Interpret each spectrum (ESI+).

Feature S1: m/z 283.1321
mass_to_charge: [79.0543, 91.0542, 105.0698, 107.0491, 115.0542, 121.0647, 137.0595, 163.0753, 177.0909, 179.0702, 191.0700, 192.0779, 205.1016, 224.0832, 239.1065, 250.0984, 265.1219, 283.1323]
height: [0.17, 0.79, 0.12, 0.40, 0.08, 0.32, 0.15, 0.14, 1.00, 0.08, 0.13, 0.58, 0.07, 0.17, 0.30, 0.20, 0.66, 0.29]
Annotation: The ion is C18H19O3+. RT = 5.3 min.
Peak formulas, by exact mass: 283.1323: C18H19O3+ precursor; 265.1219: C18H17O2+ (H2O lost); 250.0984: C17H14O2+•; 239.1065: C16H15O2+ (C2H4O lost); 224.0832: C15H12O2+•; 205.1016: C16H13+ (C2H6O3 lost); 192.0779: C11H12O3+•; 191.0700: C11H11O3+ (C7H8 lost); 179.0702: C10H11O3+ (C8H8 lost); 177.0909: C11H13O2+ (C7H6O lost); 163.0753: C10H11O2+ (C8H8O lost); 137.0595: C8H9O2+ (C10H10O lost); 121.0647: C8H9O+ (C10H10O2 lost); 115.0542: C9H7+ (C9H12O3 lost); 107.0491: C7H7O+ (C11H12O2 lost); 105.0698: C8H9+ (C10H10O3 lost); 91.0542: C7H7+ (C11H12O3 lost); 79.0543: C6H7+

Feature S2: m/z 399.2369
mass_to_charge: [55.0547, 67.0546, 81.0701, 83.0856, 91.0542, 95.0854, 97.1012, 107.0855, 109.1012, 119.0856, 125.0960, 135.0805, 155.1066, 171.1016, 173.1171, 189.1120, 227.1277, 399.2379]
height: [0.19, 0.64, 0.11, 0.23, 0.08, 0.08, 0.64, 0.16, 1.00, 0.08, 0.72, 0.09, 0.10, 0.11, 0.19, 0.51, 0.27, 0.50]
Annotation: The ion is C21H35O7+. RT = 5.0 min.
Peak formulas, by exact mass: 399.2379: C21H35O7+ precursor; 227.1277: C12H19O4+ (C9H16O3 lost); 189.1120: C9H17O4+; 173.1171: C9H17O3+; 171.1016: C9H15O3+; 155.1066: C9H15O2+; 135.0805: C9H11O+; 125.0960: C8H13O+; 119.0856: C9H11+; 109.1012: C8H13+; 107.0855: C8H11+; 97.1012: C7H13+; 95.0854: C7H11+; 91.0542: C7H7+; 83.0856: C6H11+; 81.0701: C6H9+; 67.0546: C5H7+; 55.0547: C4H7+

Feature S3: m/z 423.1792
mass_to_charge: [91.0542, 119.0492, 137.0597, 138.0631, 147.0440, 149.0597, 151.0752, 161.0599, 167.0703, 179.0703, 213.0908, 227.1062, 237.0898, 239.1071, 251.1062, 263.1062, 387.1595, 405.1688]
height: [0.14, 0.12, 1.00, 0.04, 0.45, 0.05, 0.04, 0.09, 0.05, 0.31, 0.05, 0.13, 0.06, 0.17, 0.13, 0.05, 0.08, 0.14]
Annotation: The ion is C25H27O6+. RT = 4.9 min.
Peak formulas, by exact mass: 405.1688: C25H25O5+ (H2O lost); 387.1595: C25H23O4+ (2 H2O lost); 263.1062: C18H15O2+ (C7H12O4 lost); 251.1062: C17H15O2+ (C8H12O4 lost); 239.1071: C16H15O2+ (C9H12O4 lost); 227.1062: C15H15O2+ (C10H12O4 lost); 213.0908: C14H13O2+; 179.0703: C10H11O3+; 167.0703: C9H11O3+; 161.0599: C10H9O2+; 151.0752: C9H11O2+; 149.0597: C9H9O2+; 147.0440: C9H7O2+; 137.0597: C8H9O2+; 119.0492: C8H7O+; 91.0542: C7H7+

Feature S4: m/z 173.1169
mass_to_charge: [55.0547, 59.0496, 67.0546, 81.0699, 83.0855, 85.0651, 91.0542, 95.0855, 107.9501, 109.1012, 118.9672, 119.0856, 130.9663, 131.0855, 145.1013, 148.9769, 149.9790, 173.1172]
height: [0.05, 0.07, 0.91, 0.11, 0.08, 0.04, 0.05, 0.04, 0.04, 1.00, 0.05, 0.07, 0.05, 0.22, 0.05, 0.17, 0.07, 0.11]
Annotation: The ion is C9H17O3+. RT = 5.7 min.
Peak formulas, by exact mass: 173.1172: C9H17O3+ precursor; 119.0856: C9H11+ (3 H2O lost); 109.1012: C8H13+ (CH2O2 + H2O lost); 95.0855: C7H11+ (C2H6O3 lost); 91.0542: C7H7+ (C2H10O3 lost); 85.0651: C5H9O+ (C4H8O2 lost); 83.0855: C6H11+ (C3H6O3 lost); 81.0699: C6H9+ (C3H8O3 lost); 67.0546: C5H7+ (C4H10O3 lost); 59.0496: C3H7O+ (C6H10O2 lost); 55.0547: C4H7+ (C5H10O3 lost)

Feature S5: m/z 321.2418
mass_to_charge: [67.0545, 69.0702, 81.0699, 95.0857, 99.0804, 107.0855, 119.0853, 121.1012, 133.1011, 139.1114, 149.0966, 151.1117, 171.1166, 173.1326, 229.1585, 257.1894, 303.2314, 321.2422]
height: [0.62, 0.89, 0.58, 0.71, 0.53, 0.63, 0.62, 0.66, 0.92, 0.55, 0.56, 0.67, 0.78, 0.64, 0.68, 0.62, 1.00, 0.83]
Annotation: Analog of FA 20:4; mass difference +15.9949, +O. So [M+H]+ of C20H32O3. The formula is firmer than the structure. RT = 4.8 min.
Peak formulas, by exact mass: 321.2422: C20H33O3+ precursor; 303.2314: C20H31O2+ (H2O lost); 173.1326: C13H17+ (C7H16O3 lost); 171.1166: C13H15+ (C7H18O3 lost); 151.1117: C10H15O+ (C10H18O2 lost); 149.0966: C10H13O+ (C10H20O2 lost); 139.1114: C9H15O+ (C11H18O2 lost); 133.1011: C10H13+ (C10H20O3 lost); 121.1012: C9H13+; 119.0853: C9H11+; 107.0855: C8H11+; 99.0804: C6H11O+; 95.0857: C7H11+; 81.0699: C6H9+; 69.0702: C5H9+; 67.0545: C5H7+

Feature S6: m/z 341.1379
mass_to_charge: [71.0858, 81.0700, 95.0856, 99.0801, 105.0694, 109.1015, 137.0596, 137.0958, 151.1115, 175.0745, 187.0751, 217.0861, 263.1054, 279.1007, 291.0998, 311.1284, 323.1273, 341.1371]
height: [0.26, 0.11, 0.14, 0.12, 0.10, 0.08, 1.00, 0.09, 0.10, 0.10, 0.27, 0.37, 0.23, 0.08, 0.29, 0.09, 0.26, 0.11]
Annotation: The ion is C20H21O5+. RT = 5.2 min.
Peak formulas, by exact mass: 341.1371: C20H21O5+ precursor; 323.1273: C20H19O4+ (H2O lost); 311.1284: C19H19O4+ (CH2O lost); 279.1007: C18H15O3+ (C2H6O2 lost); 217.0861: C13H13O3+ (C7H8O2 lost); 187.0751: C12H11O2+ (C8H10O3 lost); 175.0745: C11H11O2+ (C9H10O3 lost); 151.1115: C10H15O+ (C10H6O4 lost); 137.0958: C9H13O+; 137.0596: C8H9O2+; 109.1015: C8H13+; 105.0694: C8H9+; 99.0801: C6H11O+; 95.0856: C7H11+; 81.0700: C6H9+; 71.0858: C5H11+

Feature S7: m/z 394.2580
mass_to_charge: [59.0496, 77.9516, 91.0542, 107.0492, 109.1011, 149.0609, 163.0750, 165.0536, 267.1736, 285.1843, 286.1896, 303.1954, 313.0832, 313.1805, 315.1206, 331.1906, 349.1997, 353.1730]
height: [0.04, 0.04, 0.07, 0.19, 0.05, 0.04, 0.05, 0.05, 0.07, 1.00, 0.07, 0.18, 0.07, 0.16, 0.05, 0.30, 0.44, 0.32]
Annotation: Ion C22H36NO5+, likely [M+NH4]+ of C22H32O5; structure open. RT = 4.9 min.
Peak formulas, by exact mass: 349.1997: C20H29O5+ (C2H7N lost); 331.1906: C20H27O4+ (C2H9NO lost); 313.1805: C20H25O3+ (C2H11NO2 lost); 303.1954: C19H27O3+ (C3H9NO2 lost); 285.1843: C19H25O2+ (C3H11NO3 lost); 267.1736: C19H23O+ (C3H13NO4 lost); 165.0536: C9H9O3+; 163.0750: C10H11O2+; 109.1011: C8H13+; 107.0492: C7H7O+; 91.0542: C7H7+; 59.0496: C3H7O+
Structure candidates for C22H32O5 [M+NH4]+, most likely first: CCOC1C=C(CCC2(C)C(C)CCC3(C)C(C(=O)O)=CCCC32)C(=O)O1: 7%; CCOC1OC(=O)C2=C1C1(C)CCC3C(C)(C(=O)O)CCCC3(C)C1CC2 (in silico): 4%; CCOC12CC3C(CCC4C(C)(C(=O)O)CCCC34C)C(C)C1=CC(=O)O2 (in silico): 3%; something else: 86%

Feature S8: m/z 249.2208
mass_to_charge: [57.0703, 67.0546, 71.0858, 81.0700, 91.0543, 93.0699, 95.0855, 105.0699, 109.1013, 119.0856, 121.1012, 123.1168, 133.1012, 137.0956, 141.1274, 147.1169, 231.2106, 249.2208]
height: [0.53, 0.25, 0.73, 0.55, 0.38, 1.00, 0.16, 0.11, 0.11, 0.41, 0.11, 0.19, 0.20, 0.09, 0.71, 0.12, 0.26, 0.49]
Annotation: The ion is C17H29O+. RT = 5.8 min.
Peak formulas, by exact mass: 249.2208: C17H29O+ precursor; 231.2106: C17H27+ (H2O lost); 147.1169: C11H15+ (C6H14O lost); 141.1274: C9H17O+ (C8H12 lost); 137.0956: C9H13O+ (C8H16 lost); 133.1012: C10H13+ (C7H16O lost); 123.1168: C9H15+ (C8H14O lost); 121.1012: C9H13+ (C8H16O lost); 119.0856: C9H11+ (C8H18O lost); 109.1013: C8H13+ (C9H16O lost); 105.0699: C8H9+ (C9H20O lost); 95.0855: C7H11+ (C10H18O lost); 93.0699: C7H9+ (C10H20O lost); 91.0543: C7H7+ (C10H22O lost); 81.0700: C6H9+ (C11H20O lost); 71.0858: C5H11+ (C12H18O lost); 67.0546: C5H7+ (C12H22O lost); 57.0703: C4H9+ (C13H20O lost)

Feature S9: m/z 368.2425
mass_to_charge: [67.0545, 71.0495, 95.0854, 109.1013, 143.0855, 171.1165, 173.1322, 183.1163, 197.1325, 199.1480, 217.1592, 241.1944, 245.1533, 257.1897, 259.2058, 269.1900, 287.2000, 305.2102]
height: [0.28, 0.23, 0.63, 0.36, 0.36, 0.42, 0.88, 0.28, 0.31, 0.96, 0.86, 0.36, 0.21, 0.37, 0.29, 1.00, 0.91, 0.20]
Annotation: The ion is C20H34NO5+. RT = 5.1 min.
Peak formulas, by exact mass: 305.2102: C19H29O3+ (CH5NO2 lost); 287.2000: C19H27O2+ (CH7NO3 lost); 269.1900: C19H25O+ (CH9NO4 lost); 259.2058: C18H27O+ (C2H7NO4 lost); 257.1897: C18H25O+ (C2H9NO4 lost); 241.1944: C18H25+ (C2H9NO5 lost); 217.1592: C15H21O+ (C5H13NO4 lost); 199.1480: C15H19+ (C5H15NO5 lost); 197.1325: C15H17+ (C5H17NO5 lost); 183.1163: C14H15+ (C6H19NO5 lost); 173.1322: C13H17+ (C7H17NO5 lost); 171.1165: C13H15+ (C7H19NO5 lost); 143.0855: C11H11+; 109.1013: C8H13+; 95.0854: C7H11+; 71.0495: C4H7O+; 67.0545: C5H7+

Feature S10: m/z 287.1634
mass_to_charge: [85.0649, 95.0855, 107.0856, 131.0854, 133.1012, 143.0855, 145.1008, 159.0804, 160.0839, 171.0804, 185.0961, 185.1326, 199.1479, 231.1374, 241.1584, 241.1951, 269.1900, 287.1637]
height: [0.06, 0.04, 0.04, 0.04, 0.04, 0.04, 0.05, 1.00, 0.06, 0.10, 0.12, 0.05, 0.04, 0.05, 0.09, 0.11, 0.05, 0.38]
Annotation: Ion C18H23O3+, likely [M+H]+ of C18H22O3; structure open. Class: Prenol lipids. RT = 5.4 min.
Peak formulas, by exact mass: 287.1637: C18H23O3+ precursor; 241.1584: C17H21O+ (CH2O2 lost); 231.1374: C15H19O2+ (C3H4O lost); 199.1479: C15H19+ (C3H4O3 lost); 185.1326: C14H17+ (C4H6O3 lost); 185.0961: C13H13O+ (C5H10O2 lost); 171.0804: C12H11O+ (C6H12O2 lost); 159.0804: C11H11O+ (C7H12O2 lost); 145.1008: C11H13+ (C7H10O3 lost); 133.1012: C10H13+ (C8H10O3 lost); 107.0856: C8H11+ (C10H12O3 lost); 85.0649: C5H9O+
Structure candidates for C18H22O3 [M+H]+, most likely first: Cc1ccc2c(c1)C(=O)CC1C(C)(C(=O)O)CCCC21C: 20%; Cc1ccc2c(c1)C1(C)CCCC(C)(C(=O)O)C1CC2=O (in silico): 3%; something else: 77%

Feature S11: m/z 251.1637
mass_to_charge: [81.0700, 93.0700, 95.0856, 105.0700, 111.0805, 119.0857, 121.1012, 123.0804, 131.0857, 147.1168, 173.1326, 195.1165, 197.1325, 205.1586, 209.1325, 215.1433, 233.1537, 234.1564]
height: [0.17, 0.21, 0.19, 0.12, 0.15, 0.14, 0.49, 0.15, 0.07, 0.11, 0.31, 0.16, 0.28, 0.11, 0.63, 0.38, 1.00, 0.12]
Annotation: Ion C15H23O3+, likely [M+H]+ of C15H22O3; structure open. RT = 5.0 min.
Peak formulas, by exact mass: 233.1537: C15H21O2+ (H2O lost); 215.1433: C15H19O+ (2 H2O lost); 205.1586: C14H21O+ (CH2O2 lost); 197.1325: C15H17+ (3 H2O lost); 173.1326: C13H17+ (C2H6O3 lost); 147.1168: C11H15+ (C4H8O3 lost); 131.0857: C10H11+ (C5H12O3 lost); 123.0804: C8H11O+ (C7H12O2 lost); 121.1012: C9H13+ (C6H10O3 lost); 119.0857: C9H11+ (C6H12O3 lost); 111.0805: C7H11O+ (C8H12O2 lost); 105.0700: C8H9+ (C7H14O3 lost); 95.0856: C7H11+ (C8H12O3 lost); 93.0700: C7H9+ (C8H14O3 lost); 81.0700: C6H9+ (C9H14O3 lost)

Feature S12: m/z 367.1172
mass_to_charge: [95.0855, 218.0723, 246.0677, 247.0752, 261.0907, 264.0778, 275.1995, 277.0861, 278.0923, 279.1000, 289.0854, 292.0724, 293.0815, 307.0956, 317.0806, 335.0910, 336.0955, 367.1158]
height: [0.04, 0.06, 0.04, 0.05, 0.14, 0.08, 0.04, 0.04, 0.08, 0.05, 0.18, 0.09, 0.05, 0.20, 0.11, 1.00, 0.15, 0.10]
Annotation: The ion is C21H19O6+. RT = 4.9 min.
Peak formulas, by exact mass: 367.1158: C21H19O6+ precursor; 335.0910: C20H15O5+ (CH4O lost); 317.0806: C20H13O4+ (CH6O2 lost); 307.0956: C19H15O4+ (C2H4O2 lost); 293.0815: C18H13O4+ (C3H6O2 lost); 289.0854: C19H13O3+ (C2H6O3 lost); 261.0907: C18H13O2+ (C3H6O4 lost); 247.0752: C17H11O2+ (C4H8O4 lost); 95.0855: C7H11+

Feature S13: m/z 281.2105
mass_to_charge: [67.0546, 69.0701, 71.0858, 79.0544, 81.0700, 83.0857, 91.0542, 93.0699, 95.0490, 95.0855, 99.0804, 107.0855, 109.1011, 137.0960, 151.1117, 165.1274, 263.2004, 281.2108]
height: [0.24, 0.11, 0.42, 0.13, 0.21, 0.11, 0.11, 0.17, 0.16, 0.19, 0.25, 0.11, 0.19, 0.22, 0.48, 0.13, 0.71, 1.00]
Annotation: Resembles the [M+H]+ spectrum of FA 18:3;O (m/z 295.2268); the precursor differs by -CH2. Ion C17H29O3+, neutral C17H28O3. Suggests one CH2 fewer (demethylated form or lower homolog). The scaffold is a hypothesis. RT = 5.6 min.
Peak formulas, by exact mass: 281.2108: C17H29O3+ precursor; 263.2004: C17H27O2+ (H2O lost); 165.1274: C11H17O+ (C6H12O2 lost); 151.1117: C10H15O+ (C7H14O2 lost); 137.0960: C9H13O+ (C8H16O2 lost); 109.1011: C8H13+ (C9H16O3 lost); 107.0855: C8H11+ (C9H18O3 lost); 99.0804: C6H11O+ (C11H18O2 lost); 95.0855: C7H11+ (C10H18O3 lost); 95.0490: C6H7O+ (C11H22O2 lost); 93.0699: C7H9+ (C10H20O3 lost); 91.0542: C7H7+ (C10H22O3 lost); 83.0857: C6H11+ (C11H18O3 lost); 81.0700: C6H9+; 79.0544: C6H7+; 71.0858: C5H11+; 69.0701: C5H9+; 67.0546: C5H7+

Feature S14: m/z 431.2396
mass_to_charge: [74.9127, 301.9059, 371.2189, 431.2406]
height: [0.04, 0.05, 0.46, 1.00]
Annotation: The ion is C23H36NaO6+. RT = 5.0 min.
Peak formulas, by exact mass: 431.2406: C23H36NaO6+ precursor; 371.2189: C21H32NaO4+ (C2H4O2 lost)

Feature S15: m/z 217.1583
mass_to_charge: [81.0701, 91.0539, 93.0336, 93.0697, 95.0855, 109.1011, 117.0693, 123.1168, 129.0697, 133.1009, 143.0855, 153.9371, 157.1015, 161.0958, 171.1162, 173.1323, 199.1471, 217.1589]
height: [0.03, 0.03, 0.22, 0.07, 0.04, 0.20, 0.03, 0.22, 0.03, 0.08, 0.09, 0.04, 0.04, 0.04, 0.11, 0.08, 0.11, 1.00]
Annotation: The ion is C15H21O+. RT = 5.2 min.
Peak formulas, by exact mass: 217.1589: C15H21O+ precursor; 199.1471: C15H19+ (H2O lost); 173.1323: C13H17+ (C2H4O lost); 171.1162: C13H15+ (C2H6O lost); 161.0958: C11H13O+ (C4H8 lost); 157.1015: C12H13+ (C3H8O lost); 143.0855: C11H11+ (C4H10O lost); 133.1009: C10H13+ (C5H8O lost); 129.0697: C10H9+ (C5H12O lost); 123.1168: C9H15+ (C6H6O lost); 117.0693: C9H9+ (C6H12O lost); 109.1011: C8H13+ (C7H8O lost); 95.0855: C7H11+ (C8H10O lost); 93.0697: C7H9+ (C8H12O lost); 93.0336: C6H5O+ (C9H16 lost); 91.0539: C7H7+ (C8H14O lost); 81.0701: C6H9+ (C9H12O lost)

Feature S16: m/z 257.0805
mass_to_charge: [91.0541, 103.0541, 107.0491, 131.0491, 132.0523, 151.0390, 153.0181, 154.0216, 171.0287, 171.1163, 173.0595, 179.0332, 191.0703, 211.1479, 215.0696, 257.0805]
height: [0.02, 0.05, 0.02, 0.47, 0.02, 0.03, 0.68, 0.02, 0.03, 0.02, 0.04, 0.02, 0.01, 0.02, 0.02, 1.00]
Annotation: Neutral formula C15H12O4 ([M+H]+); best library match Pinocembrin, SMILES O=C1CC(c2ccccc2)Oc2cc(O)cc(O)c21. Class: Phenylpropanoids and polyketides > Flavonoids. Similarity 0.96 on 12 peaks. RT = 5.0 min.
Peak formulas, by exact mass: 257.0805: C15H13O4+ precursor; 215.0696: C13H11O3+ (C2H2O lost); 191.0703: C11H11O3+ (C4H2O lost); 179.0332: C9H7O4+ (piece *C1CC(=O)c2c(O)cc(O)cc2O1); 173.0595: C11H9O2+ (C4H4O2 lost); 153.0181: C7H5O4+ (C8H8 lost); 151.0390: C8H7O3+ (C7H6O lost); 131.0491: C9H7O+ (C6H6O3 lost); 107.0491: C7H7O+ (C8H6O3 lost); 103.0541: C8H7+ (C7H6O4 lost)

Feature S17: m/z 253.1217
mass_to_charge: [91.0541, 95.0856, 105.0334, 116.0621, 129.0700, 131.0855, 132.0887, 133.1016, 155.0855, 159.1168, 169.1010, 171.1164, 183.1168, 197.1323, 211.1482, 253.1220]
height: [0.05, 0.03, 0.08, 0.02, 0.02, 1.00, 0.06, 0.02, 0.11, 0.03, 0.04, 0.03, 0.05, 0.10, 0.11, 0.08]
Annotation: The ion is C17H17O2+. Class: Benzene and substituted derivatives. RT = 5.4 min.
Peak formulas, by exact mass: 253.1220: C17H17O2+ precursor; 197.1323: C15H17+ (C2O2 lost); 183.1168: C14H15+ (C3H2O2 lost); 155.0855: C12H11+ (C5H6O2 lost); 131.0855: C10H11+ (C7H6O2 lost); 105.0334: C7H5O+ (C10H12O lost); 91.0541: C7H7+ (C10H10O2 lost)
Structure candidates for C17H16O2 [M+H]+, most likely first: 4-phenylbut-3-enyl benzoate, O=C(OCCC=Cc1ccccc1)c1ccccc1: 16%; 2-(2-ethenylphenyl)ethyl benzoate, C=Cc1ccccc1CCOC(=O)c1ccccc1: 4%; something else: 80%

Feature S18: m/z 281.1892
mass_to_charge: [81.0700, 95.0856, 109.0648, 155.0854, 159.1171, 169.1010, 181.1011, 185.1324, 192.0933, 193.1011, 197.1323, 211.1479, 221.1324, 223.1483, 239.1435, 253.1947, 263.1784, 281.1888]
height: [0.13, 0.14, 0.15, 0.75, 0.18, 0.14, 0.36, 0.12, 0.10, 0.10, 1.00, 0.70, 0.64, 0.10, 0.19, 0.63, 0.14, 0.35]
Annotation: The ion is C20H25O+. Class: Prenol lipids. RT = 5.9 min.
Peak formulas, by exact mass: 281.1888: C20H25O+ precursor; 263.1784: C20H23+ (H2O lost); 253.1947: C19H25+ (CO lost); 239.1435: C17H19O+ (C3H6 lost); 223.1483: C17H19+ (C3H6O lost); 221.1324: C17H17+ (C3H8O lost); 211.1479: C16H19+ (C4H6O lost); 197.1323: C15H17+ (C5H8O lost); 193.1011: C15H13+ (C5H12O lost); 185.1324: C14H17+ (C6H8O lost); 181.1011: C14H13+ (C6H12O lost); 169.1010: C13H13+ (C7H12O lost); 159.1171: C12H15+ (C8H10O lost); 155.0854: C12H11+ (C8H14O lost); 109.0648: C7H9O+ (C13H16 lost); 95.0856: C7H11+ (C13H14O lost); 81.0700: C6H9+

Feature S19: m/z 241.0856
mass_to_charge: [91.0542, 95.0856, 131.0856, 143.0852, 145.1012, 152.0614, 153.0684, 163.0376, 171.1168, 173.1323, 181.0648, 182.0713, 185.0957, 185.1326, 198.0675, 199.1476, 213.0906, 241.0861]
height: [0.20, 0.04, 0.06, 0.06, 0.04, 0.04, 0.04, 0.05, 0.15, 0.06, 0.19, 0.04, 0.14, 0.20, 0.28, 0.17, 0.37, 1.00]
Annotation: The ion is C15H13O3+. RT = 5.6 min.
Peak formulas, by exact mass: 241.0861: C15H13O3+ precursor; 213.0906: C14H13O2+ (CO lost); 198.0675: C13H10O2+•; 185.0957: C13H13O+ (C2O2 lost); 181.0648: C13H9O+ (C2H4O2 lost); 152.0614: C12H8+•; 143.0852: C11H11+ (C4H2O3 lost); 91.0542: C7H7+ (C8H6O3 lost)
Structure candidates for C15H12O3 [M+H]+, most likely first: Mansonone F, CC1=COC2=C(C)C(=O)C(=O)c3c(C)ccc1c32: 11%; 4-methoxy-6-phenyl-3H-1-benzofuran-2-one, COc1cc(-c2ccccc2)cc2c1CC(=O)O2: 5%; something else: 84%

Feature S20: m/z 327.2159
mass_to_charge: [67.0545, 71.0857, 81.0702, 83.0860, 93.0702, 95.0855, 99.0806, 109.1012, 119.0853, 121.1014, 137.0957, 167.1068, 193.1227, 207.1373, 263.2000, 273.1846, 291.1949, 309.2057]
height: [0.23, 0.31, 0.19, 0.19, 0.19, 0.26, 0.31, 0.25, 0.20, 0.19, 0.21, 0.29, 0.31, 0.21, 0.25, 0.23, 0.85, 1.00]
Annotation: Ion C18H31O5+, likely [M+H]+ of C18H30O5; structure open. RT = 5.0 min.
Peak formulas, by exact mass: 309.2057: C18H29O4+ (H2O lost); 291.1949: C18H27O3+ (2 H2O lost); 273.1846: C18H25O2+ (3 H2O lost); 263.2000: C17H27O2+ (CH2O2 + H2O lost); 207.1373: C13H19O2+ (C5H12O3 lost); 193.1227: C12H17O2+ (C6H14O3 lost); 167.1068: C10H15O2+ (C8H16O3 lost); 137.0957: C9H13O+ (C9H18O4 lost); 121.1014: C9H13+; 119.0853: C9H11+; 109.1012: C8H13+; 99.0806: C6H11O+; 95.0855: C7H11+; 93.0702: C7H9+; 83.0860: C6H11+; 81.0702: C6H9+; 71.0857: C5H11+; 67.0545: C5H7+

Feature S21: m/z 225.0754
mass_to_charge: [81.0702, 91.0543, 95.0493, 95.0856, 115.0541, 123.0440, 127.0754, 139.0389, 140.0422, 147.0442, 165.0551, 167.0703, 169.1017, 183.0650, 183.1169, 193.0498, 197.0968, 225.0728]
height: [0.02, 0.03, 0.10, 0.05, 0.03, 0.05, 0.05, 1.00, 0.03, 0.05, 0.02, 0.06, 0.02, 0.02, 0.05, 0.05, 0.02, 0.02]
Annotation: The ion is C11H13O5+. RT = 4.8 min.
Peak formulas, by exact mass: 193.0498: C10H9O4+ (CH4O lost); 167.0703: C9H11O3+ (C2H2O2 lost); 147.0442: C9H7O2+ (C2H6O3 lost); 139.0389: C7H7O3+ (C4H6O2 lost); 127.0754: C7H11O2+ (C4H2O3 lost); 123.0440: C7H7O2+ (C4H6O3 lost); 95.0856: C7H11+ (C4H2O5 lost); 95.0493: C6H7O+ (C5H6O4 lost)
Structure candidates for C11H14O6 [M+H-H2O]+, most likely first: Elenolic acid, COC(=O)C1=COC(C)C(C=O)C1CC(=O)O: 44%; COC(=O)C1=COC(O)C2C(C)OC(=O)CC12: 3%; something else: 53%

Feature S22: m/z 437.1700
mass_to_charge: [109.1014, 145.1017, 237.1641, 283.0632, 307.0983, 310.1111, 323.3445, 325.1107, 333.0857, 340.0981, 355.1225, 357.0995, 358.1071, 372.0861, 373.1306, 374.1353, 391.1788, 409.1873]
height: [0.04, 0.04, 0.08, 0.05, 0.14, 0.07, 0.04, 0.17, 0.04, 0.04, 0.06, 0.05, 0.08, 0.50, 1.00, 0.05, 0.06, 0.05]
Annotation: Unknown. RT = 5.9 min

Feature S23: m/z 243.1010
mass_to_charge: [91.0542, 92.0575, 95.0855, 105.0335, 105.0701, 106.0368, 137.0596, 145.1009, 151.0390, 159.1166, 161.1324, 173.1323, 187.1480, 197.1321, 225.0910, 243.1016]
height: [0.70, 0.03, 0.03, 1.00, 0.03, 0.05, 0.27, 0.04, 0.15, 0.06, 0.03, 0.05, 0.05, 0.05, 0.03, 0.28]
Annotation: The ion is C15H15O3+. RT = 5.2 min.
Peak formulas, by exact mass: 243.1016: C15H15O3+ precursor; 159.1166: C12H15+ (C3O3 lost); 151.0390: C8H7O3+ (C7H8 lost); 145.1009: C11H13+ (C4H2O3 lost); 137.0596: C8H9O2+ (C7H6O lost); 105.0335: C7H5O+ (C8H10O2 lost); 91.0542: C7H7+ (C8H8O3 lost)

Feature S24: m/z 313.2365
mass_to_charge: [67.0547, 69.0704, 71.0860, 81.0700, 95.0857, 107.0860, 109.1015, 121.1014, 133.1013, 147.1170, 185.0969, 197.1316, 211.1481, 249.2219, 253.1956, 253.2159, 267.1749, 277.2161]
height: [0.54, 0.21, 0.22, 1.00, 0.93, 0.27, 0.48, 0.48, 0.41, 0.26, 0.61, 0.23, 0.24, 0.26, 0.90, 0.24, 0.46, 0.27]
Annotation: The ion is C18H33O4+. RT = 5.4 min.
Peak formulas, by exact mass: 277.2161: C18H29O2+ (2 H2O lost); 253.2159: C16H29O2+ (C2H4O2 lost); 249.2219: C17H29O+ (CH2O2 + H2O lost); 211.1481: C16H19+ (C2H14O4 lost); 197.1316: C15H17+ (C3H16O4 lost); 147.1170: C11H15+ (C7H18O4 lost); 133.1013: C10H13+ (C8H20O4 lost); 121.1014: C9H13+ (C9H20O4 lost); 109.1015: C8H13+; 107.0860: C8H11+; 95.0857: C7H11+; 81.0700: C6H9+; 71.0860: C5H11+; 69.0704: C5H9+; 67.0547: C5H7+

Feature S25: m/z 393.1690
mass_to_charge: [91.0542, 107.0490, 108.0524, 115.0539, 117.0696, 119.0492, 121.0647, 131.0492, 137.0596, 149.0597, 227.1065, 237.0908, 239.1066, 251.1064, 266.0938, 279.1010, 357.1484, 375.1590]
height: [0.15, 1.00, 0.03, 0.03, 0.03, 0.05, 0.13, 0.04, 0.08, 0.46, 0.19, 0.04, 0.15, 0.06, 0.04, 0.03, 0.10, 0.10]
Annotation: The ion is C24H25O5+. RT = 4.9 min.
Peak formulas, by exact mass: 375.1590: C24H23O4+ (H2O lost); 357.1484: C24H21O3+ (2 H2O lost); 251.1064: C17H15O2+ (C7H10O3 lost); 239.1066: C16H15O2+ (C8H10O3 lost); 237.0908: C16H13O2+ (C8H12O3 lost); 227.1065: C15H15O2+ (C9H10O3 lost); 149.0597: C9H9O2+; 137.0596: C8H9O2+; 131.0492: C9H7O+; 121.0647: C8H9O+; 119.0492: C8H7O+; 107.0490: C7H7O+; 91.0542: C7H7+

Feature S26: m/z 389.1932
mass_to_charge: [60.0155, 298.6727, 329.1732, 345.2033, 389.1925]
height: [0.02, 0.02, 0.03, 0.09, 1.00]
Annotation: The ion is C20H30NaO6+. RT = 5.8 min.
Peak formulas, by exact mass: 389.1925: C20H30NaO6+ precursor; 345.2033: C19H30NaO4+ (CO2 lost); 329.1732: C18H26NaO4+ (C2H4O2 lost)

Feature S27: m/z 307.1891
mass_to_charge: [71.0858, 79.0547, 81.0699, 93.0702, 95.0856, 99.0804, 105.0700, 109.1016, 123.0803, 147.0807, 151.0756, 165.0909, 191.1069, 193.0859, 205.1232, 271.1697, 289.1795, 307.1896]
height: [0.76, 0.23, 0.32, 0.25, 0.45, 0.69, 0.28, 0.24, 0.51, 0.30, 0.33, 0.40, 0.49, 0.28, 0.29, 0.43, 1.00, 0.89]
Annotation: The ion is C18H27O4+. RT = 5.8 min.
Peak formulas, by exact mass: 307.1896: C18H27O4+ precursor; 289.1795: C18H25O3+ (H2O lost); 271.1697: C18H23O2+ (2 H2O lost); 205.1232: C13H17O2+ (C5H10O2 lost); 193.0859: C11H13O3+ (C7H14O lost); 191.1069: C12H15O2+ (C6H12O2 lost); 165.0909: C10H13O2+ (C8H14O2 lost); 151.0756: C9H11O2+ (C9H16O2 lost); 147.0807: C10H11O+ (C8H16O3 lost); 123.0803: C8H11O+ (C10H16O3 lost); 109.1016: C8H13+ (C10H14O4 lost); 105.0700: C8H9+; 99.0804: C6H11O+; 95.0856: C7H11+; 93.0702: C7H9+; 81.0699: C6H9+; 79.0547: C6H7+; 71.0858: C5H11+

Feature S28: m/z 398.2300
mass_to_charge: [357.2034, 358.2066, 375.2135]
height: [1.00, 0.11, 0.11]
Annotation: No confident match or formula. RT = 5.3 min

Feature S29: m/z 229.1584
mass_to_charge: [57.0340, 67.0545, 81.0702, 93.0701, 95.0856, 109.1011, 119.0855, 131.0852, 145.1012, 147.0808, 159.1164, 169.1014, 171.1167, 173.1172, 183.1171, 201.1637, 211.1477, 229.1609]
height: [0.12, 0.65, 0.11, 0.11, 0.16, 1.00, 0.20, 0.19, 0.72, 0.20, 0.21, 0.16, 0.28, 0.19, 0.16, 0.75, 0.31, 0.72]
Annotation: No annotation. RT = 5.4 min

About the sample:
Acquired on: Q Exactive
Preparation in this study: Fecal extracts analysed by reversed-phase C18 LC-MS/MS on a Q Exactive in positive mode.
Run type: medium control
Title: ONR Primary - Rat - fecal
MassIVE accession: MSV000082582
